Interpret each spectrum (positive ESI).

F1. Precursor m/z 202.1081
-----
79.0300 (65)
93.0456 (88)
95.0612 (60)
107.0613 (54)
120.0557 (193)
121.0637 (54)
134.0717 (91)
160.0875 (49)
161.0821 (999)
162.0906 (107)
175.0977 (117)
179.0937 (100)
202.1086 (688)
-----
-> Composition C10H12N5+; not identified further. Confidence 0.99. tR 11.2 min.
Peak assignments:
- 79.0300: C4H3N2+ (loss of C6H9N3)
- 93.0456: C5H5N2+ (loss of C5H7N3)
- 95.0612: C5H7N2+ (loss of C5H5N3)
- 107.0613: C6H7N2+ (loss of C4H5N3)
- 120.0557: C6H6N3+ (loss of C4H6N2)
- 134.0717: C7H8N3+ (loss of C3H4N2)
- 160.0875: C9H10N3+ (loss of CH2N2)
- 161.0821: C8H9N4+ (loss of C2H3N)
- 162.0906: C8H10N4+•
- 175.0977: C9H11N4+ (loss of HCN)
- 202.1086: C10H12N5+ (precursor)

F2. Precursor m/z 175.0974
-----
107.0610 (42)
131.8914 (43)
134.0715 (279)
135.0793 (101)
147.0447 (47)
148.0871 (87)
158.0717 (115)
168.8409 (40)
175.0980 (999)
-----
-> Composition C9H11N4+; not identified further. Confidence 0.99. tR 12.8 min.
Peak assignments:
- 107.0610: C6H7N2+ (loss of C3H4N2)
- 134.0715: C7H8N3+ (loss of C2H3N)
- 135.0793: C7H9N3+•
- 148.0871: C8H10N3+ (loss of HCN)
- 158.0717: C9H8N3+ (loss of NH3)
- 175.0980: C9H11N4+ (precursor)

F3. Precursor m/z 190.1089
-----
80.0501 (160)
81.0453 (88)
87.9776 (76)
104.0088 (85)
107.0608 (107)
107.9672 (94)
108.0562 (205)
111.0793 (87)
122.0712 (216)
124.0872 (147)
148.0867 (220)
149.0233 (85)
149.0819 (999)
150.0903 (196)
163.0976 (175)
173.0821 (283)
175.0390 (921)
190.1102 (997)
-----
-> Composition C9H12N5+; not identified further. Confidence 0.99. tR 11.2 min.
Peak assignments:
- 80.0501: C5H6N+ (loss of C4H6N4)
- 81.0453: C4H5N2+ (loss of C5H7N3)
- 107.0608: C6H7N2+ (loss of C3H5N3)
- 108.0562: C5H6N3+ (loss of C4H6N2)
- 122.0712: C6H8N3+ (loss of C3H4N2)
- 124.0872: C6H10N3+ (loss of C3H2N2)
- 148.0867: C8H10N3+ (loss of CH2N2)
- 149.0819: C7H9N4+ (loss of C2H3N)
- 150.0903: C7H10N4+•
- 163.0976: C8H11N4+ (loss of HCN)
- 173.0821: C9H9N4+ (loss of NH3)
- 190.1102: C9H12N5+ (precursor)

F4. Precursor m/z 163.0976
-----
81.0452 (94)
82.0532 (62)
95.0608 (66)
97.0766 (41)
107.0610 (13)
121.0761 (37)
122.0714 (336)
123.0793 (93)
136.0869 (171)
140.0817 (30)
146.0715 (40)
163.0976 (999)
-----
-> Composition C8H11N4+; not identified further. Confidence 1.00. tR 11.7 min.
Peak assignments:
- 81.0452: C4H5N2+ (loss of C4H6N2)
- 95.0608: C5H7N2+ (loss of C3H4N2)
- 97.0766: C5H9N2+ (loss of C3H2N2)
- 107.0610: C6H7N2+ (loss of C2H4N2)
- 121.0761: C7H9N2+ (loss of CH2N2)
- 122.0714: C6H8N3+ (loss of C2H3N)
- 123.0793: C6H9N3+•
- 136.0869: C7H10N3+ (loss of HCN)
- 146.0715: C8H8N3+ (loss of NH3)
- 163.0976: C8H11N4+ (precursor)

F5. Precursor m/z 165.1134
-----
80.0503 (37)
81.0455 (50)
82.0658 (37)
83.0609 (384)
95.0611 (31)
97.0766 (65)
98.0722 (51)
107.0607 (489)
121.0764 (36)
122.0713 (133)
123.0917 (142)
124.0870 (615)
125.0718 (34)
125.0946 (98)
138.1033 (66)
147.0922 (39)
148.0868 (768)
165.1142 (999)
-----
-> Composition C8H13N4+; not identified further. Confidence 1.00. tR 13.6 min.
Peak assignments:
- 80.0503: C5H6N+ (loss of C3H7N3)
- 81.0455: C4H5N2+ (loss of C4H8N2)
- 82.0658: C5H8N+ (loss of C3H5N3)
- 83.0609: C4H7N2+ (loss of C4H6N2)
- 95.0611: C5H7N2+ (loss of C3H6N2)
- 97.0766: C5H9N2+ (loss of C3H4N2)
- 98.0722: C4H8N3+ (loss of C4H5N)
- 107.0607: C6H7N2+ (loss of C2H6N2)
- 121.0764: C7H9N2+ (loss of CH4N2)
- 122.0713: C6H8N3+ (loss of C2H5N)
- 123.0917: C7H11N2+ (loss of CH2N2)
- 124.0870: C6H10N3+ (loss of C2H3N)
- 138.1033: C7H12N3+ (loss of HCN)
- 148.0868: C8H10N3+ (loss of NH3)
- 165.1142: C8H13N4+ (precursor)

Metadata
Organism or sample type: Stachytarpheta cayennensis
Instrument: Q Exactive
Preparation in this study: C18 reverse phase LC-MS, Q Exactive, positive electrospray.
Sample metadata: method: C18 reverse phase, positive mode, Q Exactive; latitude and longitude as deposited: 21.62 N, 158.02 W; material: plant; extract: methanol-water (4:1)
Study: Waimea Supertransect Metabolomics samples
